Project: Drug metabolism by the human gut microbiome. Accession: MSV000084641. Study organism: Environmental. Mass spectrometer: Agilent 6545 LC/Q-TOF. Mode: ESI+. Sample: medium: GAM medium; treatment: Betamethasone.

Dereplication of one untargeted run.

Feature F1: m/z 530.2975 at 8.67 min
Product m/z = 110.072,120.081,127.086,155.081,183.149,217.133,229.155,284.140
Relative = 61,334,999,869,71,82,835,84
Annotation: Composition C27H40N5O6+; not identified further. Confidence 1.00.
Peak formulas, by exact mass: 110.072 = C5H8N3+; 120.081 = C8H10N+; 127.086 = C6H11N2O+; 155.081 = C7H11N2O2+; 183.149 = C10H19N2O+; 229.155 = C11H21N2O3+

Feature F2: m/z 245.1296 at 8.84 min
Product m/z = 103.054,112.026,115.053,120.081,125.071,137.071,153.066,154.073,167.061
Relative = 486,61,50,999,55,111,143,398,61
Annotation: Composition C14H17N2O2+; not identified further. Class: Carboxylic acids and derivatives. Confidence 1.00.
Peak formulas, by exact mass: 103.054 = C8H7+ (C6H10N2O2 lost); 120.081 = C8H10N+ (C6H7NO2 lost); 125.071 = C6H9N2O+ (C8H8O lost); 137.071 = C7H9N2O+ (C7H8O lost); 153.066 = C7H9N2O2+ (C7H8 lost); 154.073 = C7H10N2O2+•

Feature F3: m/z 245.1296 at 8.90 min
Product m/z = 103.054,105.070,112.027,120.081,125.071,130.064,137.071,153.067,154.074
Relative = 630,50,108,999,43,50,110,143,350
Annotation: Composition C14H17N2O2+; not identified further. Confidence 1.00.
Peak formulas, by exact mass: 103.054 = C8H7+ (C6H10N2O2 lost); 105.070 = C8H9+ (C6H8N2O2 lost); 112.027 = C4H4N2O2+•; 120.081 = C8H10N+ (C6H7NO2 lost); 125.071 = C6H9N2O+ (C8H8O lost); 137.071 = C7H9N2O+ (C7H8O lost); 153.067 = C7H9N2O2+ (C7H8 lost); 154.074 = C7H10N2O2+•

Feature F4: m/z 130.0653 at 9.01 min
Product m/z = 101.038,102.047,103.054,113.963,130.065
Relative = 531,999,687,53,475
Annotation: Composition C9H8N+; not identified further. Confidence 1.00.
Peak formulas, by exact mass: 101.038 = C8H5+ (CH3N lost); 102.047 = C8H6+•; 103.054 = C8H7+ (HCN lost); 130.065 = precursor

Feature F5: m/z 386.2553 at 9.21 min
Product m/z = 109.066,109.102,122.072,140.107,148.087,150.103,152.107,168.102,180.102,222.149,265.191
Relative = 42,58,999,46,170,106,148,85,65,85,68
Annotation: Neutral formula C21H31N5O2 ([M+H]+); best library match buspirone, SMILES O=C1CC2(CCCC2)CC(=O)N1CCCCN1CCN(c2ncccn2)CC1.
Peak formulas, by exact mass: 109.066 = C7H9O+; 109.102 = C8H13+; 122.072 = C6H8N3+; 140.107 = C8H14NO+; 148.087 = C8H10N3+; 150.103 = C8H12N3+; 152.107 = C9H14NO+; 168.102 = C9H14NO2+ (piece *N1C(=O)CC2(CCCC2)CC1=O); 180.102 = C10H14NO2+ (piece *CN1C(=O)CC2(CCCC2)CC1=O); 222.149 = C13H20NO2+ (piece *CCCCN1C(=O)CC2(CCCC2)CC1=O); 265.191 = C15H25N2O2+ (C6H7N3 lost)

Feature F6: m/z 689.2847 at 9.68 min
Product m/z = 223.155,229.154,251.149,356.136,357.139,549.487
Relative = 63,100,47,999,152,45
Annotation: No annotation.

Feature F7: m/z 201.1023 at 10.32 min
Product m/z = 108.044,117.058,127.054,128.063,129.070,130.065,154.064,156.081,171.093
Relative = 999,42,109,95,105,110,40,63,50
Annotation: Tentative: 4,4`-Oxydianiline (C12H12N2O, [M+H]+), Nc1ccc(Oc2ccc(N)cc2)cc1, or a close isomer.
Peak formulas, by exact mass: 108.044 = C6H6NO+ (C6H7N lost); 129.070 = C10H9+ (C2H4N2O lost); 130.065 = C9H8N+ (C3H5NO lost); 156.081 = C11H10N+ (CH3NO lost)

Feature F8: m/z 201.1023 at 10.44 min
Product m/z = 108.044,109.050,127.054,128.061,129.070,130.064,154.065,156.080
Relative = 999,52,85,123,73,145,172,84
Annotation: C12H12N2O, seen as [M+H]+; assigned to 4,4`-Oxydianiline, Nc1ccc(Oc2ccc(N)cc2)cc1. Confidence 0.96.
Chance of each structure for C12H12N2O [M+H]+: 4,4`-Oxydianiline, Nc1ccc(Oc2ccc(N)cc2)cc1 (96%); not listed (4%)
Peak formulas, by exact mass: 108.044 = C6H6NO+ (piece *Oc1ccc(N)cc1); 127.054 = C10H7+ (C2H6N2O lost); 129.070 = C10H9+ (C2H4N2O lost); 130.064 = C9H8N+ (C3H5NO lost); 154.065 = C11H8N+ (CH5NO lost)

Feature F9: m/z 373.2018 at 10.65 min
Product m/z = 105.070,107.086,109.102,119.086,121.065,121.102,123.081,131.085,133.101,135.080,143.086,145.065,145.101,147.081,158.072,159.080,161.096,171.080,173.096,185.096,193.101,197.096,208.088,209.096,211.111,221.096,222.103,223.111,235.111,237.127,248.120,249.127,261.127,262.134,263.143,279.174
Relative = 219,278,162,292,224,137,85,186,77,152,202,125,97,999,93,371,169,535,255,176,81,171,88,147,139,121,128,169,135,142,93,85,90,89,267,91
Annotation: Ion C22H29O5+, likely [M+H]+ of C22H28O5; structure open. Confidence 0.90.
Chance of each structure for C22H28O5 [M+H]+: meprednisone, CC1CC2C3CC=C4CC(=O)C=CC4(C)C3C(=O)CC2(C)C1(O)C(=O)CO (30%); CC1CC2C(C(=O)CC3(C)C2CCC3(O)C(=O)CO)C2(C)C=CC(=O)C=C12 (4%); CC12C=CC(=O)C=C1CCC1C2C(=O)CC2(C)C(O)(C(=O)CO)CCC12C (4%); not listed (62%)
Peak formulas, by exact mass: 105.070 = C8H9+; 107.086 = C8H11+; 109.102 = C8H13+; 119.086 = C9H11+; 121.065 = C8H9O+; 121.102 = C9H13+; 123.081 = C8H11O+; 131.085 = C10H11+; 133.101 = C10H13+; 135.080 = C9H11O+; 143.086 = C11H11+; 145.065 = C10H9O+; 145.101 = C11H13+; 147.081 = C10H11O+; 159.080 = C11H11O+; 161.096 = C11H13O+; 171.080 = C12H11O+; 173.096 = C12H13O+; 185.096 = C13H13O+ (C9H16O4 lost); 193.101 = C15H13+ (C7H16O5 lost); 197.096 = C14H13O+ (C8H16O4 lost); 209.096 = C15H13O+ (C7H16O4 lost); 211.111 = C15H15O+ (C7H14O4 lost); 222.103 = C16H14O+•; 223.111 = C16H15O+ (C6H14O4 lost); 237.127 = C17H17O+ (C5H12O4 lost); 261.127 = C19H17O+ (C3H12O4 lost); 263.143 = C19H19O+ (C3H10O4 lost); 279.174 = C20H23O+ (C2H6O4 lost)

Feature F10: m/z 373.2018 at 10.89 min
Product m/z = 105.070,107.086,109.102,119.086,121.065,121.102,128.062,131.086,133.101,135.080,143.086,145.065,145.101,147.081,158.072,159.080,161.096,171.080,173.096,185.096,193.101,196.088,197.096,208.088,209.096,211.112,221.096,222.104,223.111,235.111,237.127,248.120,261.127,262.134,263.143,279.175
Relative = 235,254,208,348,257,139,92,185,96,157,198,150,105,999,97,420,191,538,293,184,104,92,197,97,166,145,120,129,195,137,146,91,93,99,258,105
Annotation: Ion C22H29O5+, likely [M+H]+ of C22H28O5; structure open. Class: Steroids and steroid derivatives. Confidence 0.90.
Chance of each structure for C22H28O5 [M+H]+: meprednisone, CC1CC2C3CC=C4CC(=O)C=CC4(C)C3C(=O)CC2(C)C1(O)C(=O)CO (30%); CC1CC2C(C(=O)CC3(C)C2CCC3(O)C(=O)CO)C2(C)C=CC(=O)C=C12 (4%); CC12C=CC(=O)C=C1CCC1C2C(=O)CC2(C)C(O)(C(=O)CO)CCC12C (4%); not listed (62%)
Peak formulas, by exact mass: 105.070 = C8H9+; 107.086 = C8H11+; 109.102 = C8H13+; 119.086 = C9H11+; 121.065 = C8H9O+; 121.102 = C9H13+; 131.086 = C10H11+; 133.101 = C10H13+; 135.080 = C9H11O+; 143.086 = C11H11+; 145.065 = C10H9O+; 145.101 = C11H13+; 147.081 = C10H11O+; 159.080 = C11H11O+; 161.096 = C11H13O+; 171.080 = C12H11O+; 173.096 = C12H13O+; 185.096 = C13H13O+ (C9H16O4 lost); 193.101 = C15H13+ (C7H16O5 lost); 197.096 = C14H13O+ (C8H16O4 lost); 209.096 = C15H13O+ (C7H16O4 lost); 211.112 = C15H15O+ (C7H14O4 lost); 222.104 = C16H14O+•; 223.111 = C16H15O+ (C6H14O4 lost); 237.127 = C17H17O+ (C5H12O4 lost); 261.127 = C19H17O+ (C3H12O4 lost); 263.143 = C19H19O+ (C3H10O4 lost); 279.175 = C20H23O+ (C2H6O4 lost)

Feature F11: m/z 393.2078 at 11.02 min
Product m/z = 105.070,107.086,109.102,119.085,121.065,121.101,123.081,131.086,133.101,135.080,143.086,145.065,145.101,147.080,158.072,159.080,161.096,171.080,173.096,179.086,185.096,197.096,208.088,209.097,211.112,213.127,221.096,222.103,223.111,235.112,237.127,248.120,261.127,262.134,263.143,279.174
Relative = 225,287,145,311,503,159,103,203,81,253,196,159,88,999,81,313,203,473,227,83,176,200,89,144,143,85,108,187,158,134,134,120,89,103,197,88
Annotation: [M+H]+ of Dexamethasone (C22H29FO5); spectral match. CC1CC2C3CCC4=CC(=O)C=CC4(C)C3(F)C(O)CC2(C)C1(O)C(=O)CO The isomer CC1CC2C3CC=C4CC(=O)C=CC4(C)C3(F)C(O)CC2(C)C1(O)C(=O)CO fits about as well.
Peak formulas, by exact mass: 105.070 = C8H9+; 109.102 = C8H13+; 119.085 = C9H11+; 121.065 = C8H9O+; 131.086 = C10H11+; 135.080 = C9H11O+; 143.086 = C11H11+; 145.065 = C10H9O+; 145.101 = C11H13+; 147.080 = C10H11O+; 159.080 = C11H11O+; 161.096 = C11H13O+; 171.080 = C12H11O+; 173.096 = C12H13O+; 179.086 = C14H11+; 185.096 = C13H13O+; 197.096 = C14H13O+ (C8H17FO4 lost); 211.112 = C15H15O+ (C7H15FO4 lost); 261.127 = C19H17O+ (C3H13FO4 lost); 262.134 = C19H18O+•; 263.143 = C19H19O+ (C3H11FO4 lost)

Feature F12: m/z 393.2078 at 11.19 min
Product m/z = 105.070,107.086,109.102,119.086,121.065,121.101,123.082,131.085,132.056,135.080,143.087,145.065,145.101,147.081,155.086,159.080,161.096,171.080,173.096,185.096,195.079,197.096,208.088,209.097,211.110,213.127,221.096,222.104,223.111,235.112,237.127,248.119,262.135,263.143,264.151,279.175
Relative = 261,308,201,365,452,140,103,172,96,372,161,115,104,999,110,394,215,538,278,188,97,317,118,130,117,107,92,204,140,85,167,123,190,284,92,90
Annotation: [M+H]+, C22H29FO5, CC1CC2C3CCC4=CC(=O)C=CC4(C)C3(F)C(O)CC2(C)C1(O)C(=O)CO, Dexamethasone [level 2].
Peak formulas, by exact mass: 109.102 = C8H13+; 119.086 = C9H11+; 121.065 = C8H9O+; 121.101 = C9H13+; 123.082 = C5H12FO2+; 131.085 = C10H11+; 135.080 = C9H11O+; 145.101 = C11H13+; 147.081 = C10H11O+; 155.086 = C12H11+; 159.080 = C11H11O+; 161.096 = C11H13O+; 171.080 = C12H11O+; 173.096 = C12H13O+; 185.096 = C13H13O+; 197.096 = C14H13O+ (C8H17FO4 lost); 208.088 = C15H12O+•; 262.135 = C19H18O+•; 263.143 = C19H19O+ (C3H11FO4 lost)
